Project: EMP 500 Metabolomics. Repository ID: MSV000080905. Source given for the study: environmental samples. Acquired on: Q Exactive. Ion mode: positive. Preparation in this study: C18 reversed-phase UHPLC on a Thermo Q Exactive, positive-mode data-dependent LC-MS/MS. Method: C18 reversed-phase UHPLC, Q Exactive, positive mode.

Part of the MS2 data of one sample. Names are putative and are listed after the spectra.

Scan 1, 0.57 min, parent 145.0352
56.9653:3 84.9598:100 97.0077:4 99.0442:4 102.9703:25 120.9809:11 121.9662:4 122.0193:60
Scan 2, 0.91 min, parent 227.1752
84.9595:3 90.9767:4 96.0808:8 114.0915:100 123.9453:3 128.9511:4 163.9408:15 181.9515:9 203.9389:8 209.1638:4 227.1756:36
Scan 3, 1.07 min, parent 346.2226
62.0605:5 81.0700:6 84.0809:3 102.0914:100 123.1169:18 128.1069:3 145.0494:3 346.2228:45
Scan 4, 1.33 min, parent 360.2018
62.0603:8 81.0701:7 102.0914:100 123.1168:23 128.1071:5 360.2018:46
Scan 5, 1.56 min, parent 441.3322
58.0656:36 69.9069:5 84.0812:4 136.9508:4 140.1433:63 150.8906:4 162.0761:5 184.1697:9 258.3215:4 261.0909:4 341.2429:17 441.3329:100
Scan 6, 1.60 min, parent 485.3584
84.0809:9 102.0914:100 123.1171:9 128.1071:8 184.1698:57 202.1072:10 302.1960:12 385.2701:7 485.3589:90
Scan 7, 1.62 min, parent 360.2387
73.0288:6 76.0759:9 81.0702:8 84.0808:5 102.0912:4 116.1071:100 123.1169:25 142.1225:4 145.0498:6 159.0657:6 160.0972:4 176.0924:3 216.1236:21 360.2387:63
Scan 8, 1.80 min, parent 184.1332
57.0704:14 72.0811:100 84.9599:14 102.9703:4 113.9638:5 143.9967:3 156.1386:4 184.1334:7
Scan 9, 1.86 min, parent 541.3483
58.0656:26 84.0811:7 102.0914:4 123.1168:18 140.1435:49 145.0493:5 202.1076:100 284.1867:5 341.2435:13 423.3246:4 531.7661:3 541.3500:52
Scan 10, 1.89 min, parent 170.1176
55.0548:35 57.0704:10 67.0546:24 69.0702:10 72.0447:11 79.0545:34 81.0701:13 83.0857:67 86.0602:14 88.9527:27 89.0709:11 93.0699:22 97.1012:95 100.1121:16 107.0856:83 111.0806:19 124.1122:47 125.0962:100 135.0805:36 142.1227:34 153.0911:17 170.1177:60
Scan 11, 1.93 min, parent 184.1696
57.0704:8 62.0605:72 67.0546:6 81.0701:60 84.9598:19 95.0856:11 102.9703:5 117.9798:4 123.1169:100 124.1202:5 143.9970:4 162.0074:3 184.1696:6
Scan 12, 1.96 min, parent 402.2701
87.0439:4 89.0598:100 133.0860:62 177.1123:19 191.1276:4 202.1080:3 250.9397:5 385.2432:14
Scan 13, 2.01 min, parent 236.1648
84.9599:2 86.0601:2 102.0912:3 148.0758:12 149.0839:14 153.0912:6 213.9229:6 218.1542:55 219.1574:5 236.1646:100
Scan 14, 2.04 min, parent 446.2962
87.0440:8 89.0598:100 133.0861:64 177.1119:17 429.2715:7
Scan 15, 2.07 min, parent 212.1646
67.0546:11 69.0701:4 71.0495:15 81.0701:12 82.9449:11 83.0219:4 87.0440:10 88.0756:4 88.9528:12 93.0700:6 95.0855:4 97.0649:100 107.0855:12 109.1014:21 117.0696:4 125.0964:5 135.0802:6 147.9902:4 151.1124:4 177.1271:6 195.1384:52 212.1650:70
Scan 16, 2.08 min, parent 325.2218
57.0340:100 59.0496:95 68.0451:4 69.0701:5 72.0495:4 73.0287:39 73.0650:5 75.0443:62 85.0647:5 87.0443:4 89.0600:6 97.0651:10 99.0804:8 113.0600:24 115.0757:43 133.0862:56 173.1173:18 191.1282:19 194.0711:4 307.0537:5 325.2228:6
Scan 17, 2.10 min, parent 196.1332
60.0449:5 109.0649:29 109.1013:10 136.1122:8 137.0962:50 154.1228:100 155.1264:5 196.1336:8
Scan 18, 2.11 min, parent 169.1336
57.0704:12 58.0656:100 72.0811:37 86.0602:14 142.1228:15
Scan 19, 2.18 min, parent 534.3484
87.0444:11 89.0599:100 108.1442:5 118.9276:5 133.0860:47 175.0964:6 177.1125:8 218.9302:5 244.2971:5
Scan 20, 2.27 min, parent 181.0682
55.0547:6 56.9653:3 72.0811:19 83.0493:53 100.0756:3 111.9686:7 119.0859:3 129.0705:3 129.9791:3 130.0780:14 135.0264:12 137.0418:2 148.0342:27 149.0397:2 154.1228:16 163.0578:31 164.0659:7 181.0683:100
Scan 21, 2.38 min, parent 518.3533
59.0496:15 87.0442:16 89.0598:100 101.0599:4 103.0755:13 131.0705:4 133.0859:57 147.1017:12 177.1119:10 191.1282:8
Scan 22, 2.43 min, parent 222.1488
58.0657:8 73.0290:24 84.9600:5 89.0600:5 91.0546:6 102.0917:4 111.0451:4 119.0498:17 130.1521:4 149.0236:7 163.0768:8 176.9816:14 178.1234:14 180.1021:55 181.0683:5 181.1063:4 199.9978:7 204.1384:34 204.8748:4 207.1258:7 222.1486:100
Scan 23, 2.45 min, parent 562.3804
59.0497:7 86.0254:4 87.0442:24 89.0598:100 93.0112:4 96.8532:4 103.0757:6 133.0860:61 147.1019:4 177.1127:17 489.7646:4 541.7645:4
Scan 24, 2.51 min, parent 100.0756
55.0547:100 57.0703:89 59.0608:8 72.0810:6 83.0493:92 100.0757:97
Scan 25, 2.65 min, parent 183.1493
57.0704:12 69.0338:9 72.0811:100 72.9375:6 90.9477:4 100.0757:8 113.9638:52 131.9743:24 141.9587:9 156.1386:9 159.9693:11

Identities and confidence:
1 (145.0352): No annotation.
2 (227.1752): Ion formula C12H23N2O2+; adduct and structure open.
Peak formulas, by exact mass: 96.0808 = C6H10N+ (loss of C6H13NO2); 114.0915 = C6H12NO+ (loss of C6H11NO); 227.1756 = C12H23N2O2+ (precursor)
3 (346.2226): Ion formula C17H32NO6+; adduct and structure open.
Peak formulas, by exact mass: 62.0605 = C2H8NO+; 81.0700 = C6H9+; 102.0914 = C5H12NO+; 123.1169 = C9H15+; 346.2228 = C17H32NO6+ (precursor)
4 (360.2018): Ion C17H30NO7+, likely [M+H]+ of C17H29NO7; structure open.
Peak formulas, by exact mass: 62.0603 = C2H8NO+; 81.0701 = C6H9+; 102.0914 = C5H12NO+; 123.1168 = C9H15+; 128.1071 = C7H14NO+; 360.2018 = C17H30NO7+ (precursor)
Chance of each structure for C17H29NO7 [M+H]+: CC1(C)CC(OC(=O)CC(CC(=O)O)C(=O)O)CC(C)(C)N1CCO (in silico) 0.13; not listed 0.87
5 (441.3322): Ion C24H45N2O5+, likely [M+H]+ of C24H44N2O5; structure open.
Peak formulas, by exact mass: 58.0656 = C3H8N+; 84.0812 = C5H10N+; 140.1433 = C9H18N+; 162.0761 = C6H12NO4+; 184.1697 = C11H22NO+; 341.2429 = C18H33N2O4+ (loss of C6H12O); 441.3329 = C24H45N2O5+ (precursor)
6 (485.3584): Ion C26H49N2O6+, likely [M+H]+ of C26H48N2O6; structure open. Class: Piperidines.
Peak formulas, by exact mass: 84.0809 = C5H10N+; 102.0914 = C5H12NO+; 123.1171 = C9H15+; 128.1071 = C7H14NO+; 184.1698 = C11H22NO+; 202.1072 = C9H16NO4+; 302.1960 = C15H28NO5+ (loss of C11H21NO); 385.2701 = C20H37N2O5+ (loss of C6H12O); 485.3589 = C26H49N2O6+ (precursor)
Chance of each structure for C26H48N2O6 [M+H]+: CC1(C)CC(OC(=O)CCC(=O)OC2CC(C)(C)N(CCO)C(C)(C)C2)CC(C)(C)N1CCO 0.49; CCON1C(C)(C)CC(OC(=O)CCC(=O)OC2CC(C)(C)N(OCC)C(C)(C)C2)CC1(C)C 0.05; not listed 0.46
7 (360.2387): Ion C18H34NO6+, likely [M+H]+ of C18H33NO6; structure open.
Peak formulas, by exact mass: 73.0288 = C3H5O2+; 76.0759 = C3H10NO+; 81.0702 = C6H9+; 84.0808 = C5H10N+; 102.0912 = C5H12NO+; 116.1071 = C6H14NO+; 123.1169 = C9H15+; 145.0498 = C6H9O4+; 159.0657 = C7H11O4+; 216.1236 = C10H18NO4+ (loss of C8H16O2); 360.2387 = C18H34NO6+ (precursor)
8 (184.1332): Ion formula C10H18NO2+; adduct and structure open. Class: Carboxylic acids and derivatives.
Peak formulas, by exact mass: 57.0704 = C4H9+ (loss of C6H9NO2); 72.0811 = C4H10N+ (loss of C6H8O2); 156.1386 = C9H18NO+ (loss of CO); 184.1334 = C10H18NO2+ (precursor)
9 (541.3483): Ion C28H49N2O8+, likely [M+H]+ of C28H48N2O8; structure open.
Peak formulas, by exact mass: 58.0656 = C3H8N+; 84.0811 = C5H10N+; 123.1168 = C9H15+; 140.1435 = C9H18N+; 145.0493 = C6H9O4+; 202.1076 = C9H16NO4+; 284.1867 = C15H26NO4+; 341.2435 = C18H33N2O4+; 541.3500 = C28H49N2O8+ (precursor)
Chance of each structure for C28H48N2O8 [M+H]+: CC1(C)CC(OC(=O)CCC(=O)OCCOC(=O)CCC(=O)OC2CC(C)(C)NC(C)(C)C2)CC(C)(C)N1 (in silico) 0.16; not listed 0.84
10 (170.1176): Level 3: related to the [M+H-H2O]+ ion of Azelaic acid, O=C(O)CCCCCCCC(=O)O, with +HN -O (-0.9840 Da). That gives C9H16NO2+. The scaffold is a hypothesis.
Peak formulas, by exact mass: 55.0548 = C4H7+ (loss of C5H9NO2); 67.0546 = C5H7+ (loss of C4H9NO2); 69.0702 = C5H9+ (loss of C4H7NO2); 72.0447 = C3H6NO+ (loss of C6H10O); 79.0545 = C6H7+ (loss of C3H9NO2); 81.0701 = C6H9+ (loss of C3H7NO2); 83.0857 = C6H11+ (loss of C3H5NO2); 93.0699 = C7H9+ (loss of C2H7NO2); 97.1012 = C7H13+ (loss of C2H3NO2); 100.1121 = C6H14N+ (loss of C3H2O2); 107.0856 = C8H11+ (loss of CH5NO2); 111.0806 = C7H11O+ (loss of C2H5NO); 124.1122 = C8H14N+ (loss of CH2O2); 125.0962 = C8H13O+ (loss of CH3NO); 135.0805 = C9H11O+ (loss of H2O + NH3); 153.0911 = C9H13O2+ (loss of NH3); 170.1177 = C9H16NO2+ (precursor)
11 (184.1696): Ion formula C11H22NO+; adduct and structure open.
Peak formulas, by exact mass: 57.0704 = C4H9+ (loss of C7H13NO); 62.0605 = C2H8NO+ (loss of C9H14); 67.0546 = C5H7+ (loss of C6H15NO); 81.0701 = C6H9+ (loss of C5H13NO); 95.0856 = C7H11+ (loss of C4H11NO); 123.1169 = C9H15+ (loss of C2H7NO); 184.1696 = C11H22NO+ (precursor)
12 (402.2701): Ion C17H40NO9+, likely [M+NH4]+ of C17H36O9; structure open.
Peak formulas, by exact mass: 89.0598 = C4H9O2+; 133.0860 = C6H13O3+; 177.1123 = C8H17O4+; 191.1276 = C9H19O4+; 385.2432 = C17H37O9+ (loss of NH3)
Chance of each structure for C17H36O9 [M+NH4]+: COCCOCCOCCOCCOCCOCCOCCOCCO 0.23; OCCOCCOCCOCCCOCCOCCOCCOCCO (in silico) 0.06; OCCOCCOCCCOCCOCCOCCOCCOCCO (in silico) 0.03; not listed 0.68
13 (236.1648): Ion C14H22NO2+, likely [M+H]+ of C14H21NO2; structure open.
Peak formulas, by exact mass: 102.0912 = C5H12NO+ (loss of C9H10O); 148.0758 = C9H10NO+ (loss of C5H12O); 149.0839 = C9H11NO+•; 153.0912 = C9H13O2+ (loss of C5H9N); 218.1542 = C14H20NO+ (loss of H2O); 236.1646 = C14H22NO2+ (precursor)
Chance of each structure for C14H21NO2 [M+H]+: 5-(2,2-dimethylpyrrolidin-1-yl)-2-(1-hydroxyethyl)phenol, CC(O)c1ccc(N2CCCC2(C)C)cc1O 0.14; not listed 0.86
14 (446.2962): Ion C19H44NO10+, likely [M+NH4]+ of C19H40O10; structure open. Class: Organooxygen compounds.
Peak formulas, by exact mass: 87.0440 = C4H7O2+; 89.0598 = C4H9O2+; 133.0861 = C6H13O3+; 177.1119 = C8H17O4+; 429.2715 = C19H41O10+ (loss of NH3)
Chance of each structure for C19H40O10 [M+NH4]+: CC(O)COCCOCCOCCOCCOCCOCCOCCOCCO 0.27; CC(CO)OCCOCCOCCOCCOCCOCCOCCOCCO (in silico) 0.09; nonaethylene glycol monomethyl ether, COCCOCCOCCOCCOCCOCCOCCOCCOCCO 0.07; OCCCOCCOCCOCCOCCOCCOCCOCCOCCO (in silico) 0.04; not listed 0.53
15 (212.1646): Ion formula C12H22NO2+; adduct and structure open.
Peak formulas, by exact mass: 67.0546 = C5H7+ (loss of C7H15NO2); 71.0495 = C4H7O+ (loss of C8H15NO); 81.0701 = C6H9+ (loss of C6H13NO2); 87.0440 = C4H7O2+ (loss of C8H15N); 88.0756 = C4H10NO+ (loss of C8H12O); 93.0700 = C7H9+ (loss of C5H13NO2); 95.0855 = C7H11+ (loss of C5H11NO2); 97.0649 = C6H9O+ (loss of C6H13NO); 107.0855 = C8H11+ (loss of C4H11NO2); 109.1014 = C8H13+ (loss of C4H9NO2); 125.0964 = C8H13O+ (loss of C4H9NO); 135.0802 = C9H11O+ (loss of C3H11NO); 151.1124 = C10H15O+ (loss of C2H7NO); 177.1271 = C12H17O+ (loss of H2O + NH3); 195.1384 = C12H19O2+ (loss of NH3); 212.1650 = C12H22NO2+ (precursor)
16 (325.2218): Ion C15H33O7+, likely [M+H]+ of C15H32O7; structure open.
Peak formulas, by exact mass: 57.0340 = C3H5O+; 59.0496 = C3H7O+; 69.0701 = C5H9+; 73.0287 = C3H5O2+; 73.0650 = C4H9O+; 75.0443 = C3H7O2+; 85.0647 = C5H9O+; 89.0600 = C4H9O2+; 97.0651 = C6H9O+; 99.0804 = C6H11O+; 113.0600 = C6H9O2+; 115.0757 = C6H11O2+; 133.0862 = C6H13O3+ (loss of C9H20O4); 173.1173 = C9H17O3+ (loss of C6H16O4); 191.1282 = C9H19O4+ (loss of C6H14O3); 325.2228 = C15H33O7+ (precursor)
Chance of each structure for C15H32O7 [M+H]+: CC(O)COCC(COCC(C)OCC(C)O)OCC(C)O 0.12; CC(O)COC(C)COCC(O)COC(C)COC(C)CO 0.05; not listed 0.83
17 (196.1332): Ion formula C11H18NO2+; adduct and structure open.
Peak formulas, by exact mass: 60.0449 = C2H6NO+ (loss of C9H12O); 109.0649 = C7H9O+ (loss of C4H9NO); 109.1013 = C8H13+ (loss of C3H5NO2); 136.1122 = C9H14N+ (loss of C2H4O2); 137.0962 = C9H13O+ (loss of C2H5NO); 154.1228 = C9H16NO+ (loss of C2H2O); 196.1336 = C11H18NO2+ (precursor)
18 (169.1336): Ion formula C9H17N2O+; adduct and structure open.
Peak formulas, by exact mass: 57.0704 = C4H9+ (loss of C5H8N2O); 58.0656 = C3H8N+ (loss of C6H9NO); 72.0811 = C4H10N+ (loss of C5H7NO); 86.0602 = C4H8NO+ (loss of C5H9N); 142.1228 = C8H16NO+ (loss of HCN)
19 (534.3484): Ion C23H52NO12+, likely [M+NH4]+ of C23H48O12; structure open. Class: Organooxygen compounds.
Peak formulas, by exact mass: 87.0444 = C4H7O2+; 89.0599 = C4H9O2+; 133.0860 = C6H13O3+; 175.0964 = C8H15O4+; 177.1125 = C8H17O4+
Chance of each structure for C23H48O12 [M+NH4]+: CC(O)COCCOCCOCCOCCOCCOCCOCCOCCOCCOCCO 0.30; COCCOCCOCCOCCOCCOCCOCCOCCOCCOCCOCCO 0.28; OCCCOCCOCCOCCOCCOCCOCCOCCOCCOCCOCCO 0.12; CC(CO)OCCOCCOCCOCCOCCOCCOCCOCCOCCOCCO (in silico) 0.03; not listed 0.27
20 (181.0682): Ion formula C10H13OS+; adduct and structure open.
Peak formulas, by exact mass: 55.0547 = C4H7+ (loss of C6H6OS); 83.0493 = C5H7O+ (loss of C5H6S); 119.0859 = C9H11+ (loss of CH2OS); 129.0705 = C10H9+ (loss of H4OS); 130.0780 = C10H10+•; 135.0264 = C8H7S+ (loss of C2H6O); 137.0418 = C8H9S+ (loss of C2H4O); 148.0342 = C9H8S+•; 163.0578 = C10H11S+ (loss of H2O); 164.0659 = C10H12S+•; 181.0683 = C10H13OS+ (precursor)
21 (518.3533): Ion C23H52NO11+, likely [M+NH4]+ of C23H48O11; structure open. Class: Organooxygen compounds.
Peak formulas, by exact mass: 59.0496 = C3H7O+; 87.0442 = C4H7O2+; 89.0598 = C4H9O2+; 103.0755 = C5H11O2+; 133.0859 = C6H13O3+; 147.1017 = C7H15O3+; 177.1119 = C8H17O4+; 191.1282 = C9H19O4+
22 (222.1488): Ion formula C13H20NO2+; adduct and structure open.
Peak formulas, by exact mass: 58.0657 = C3H8N+ (loss of C10H12O2); 73.0290 = C3H5O2+ (loss of C10H15N); 91.0546 = C7H7+ (loss of C6H13NO2); 102.0917 = C5H12NO+ (loss of C8H8O); 111.0451 = C6H7O2+ (loss of C7H13N); 119.0498 = C8H7O+ (loss of C5H13NO); 178.1234 = C11H16NO+ (loss of C2H4O); 180.1021 = C10H14NO2+ (loss of C3H6); 204.1384 = C13H18NO+ (loss of H2O); 207.1258 = C12H17NO2+•; 222.1486 = C13H20NO2+ (precursor)
23 (562.3804): Ion C25H56NO12+, likely [M+NH4]+ of C25H52O12; structure open. Class: Organooxygen compounds.
Peak formulas, by exact mass: 59.0497 = C3H7O+; 87.0442 = C4H7O2+; 89.0598 = C4H9O2+; 103.0757 = C5H11O2+; 133.0860 = C6H13O3+; 147.1019 = C7H15O3+; 177.1127 = C8H17O4+
Chance of each structure for C25H52O12 [M+NH4]+: CC(C)OCCOCCOCCOCCOCCOCCOCCOCCOCCOCCOCCO 0.06; CCOCCOCCOCCOCCOCCOCCOCCOCCOCCOCCOCCOC 0.05; CC(COCCOCCOCCOCCOCCO)OCC(C)OCC(C)OCCOCCOCCO (in silico) 0.04; not listed 0.85
24 (100.0756): Ion formula C5H10NO+; adduct and structure open.
Peak formulas, by exact mass: 55.0547 = C4H7+ (loss of CH3NO); 57.0703 = C4H9+ (loss of HNCO); 72.0810 = C4H10N+ (loss of CO); 83.0493 = C5H7O+ (loss of NH3); 100.0757 = C5H10NO+ (precursor)
25 (183.1493): Ion C10H19N2O+, likely [M+H]+ of C10H18N2O; structure open.
Peak formulas, by exact mass: 57.0704 = C4H9+ (loss of C6H10N2O); 69.0338 = C4H5O+ (loss of C6H14N2); 72.0811 = C4H10N+ (loss of C6H9NO); 100.0757 = C5H10NO+ (loss of C5H9N); 156.1386 = C9H18NO+ (loss of HCN)
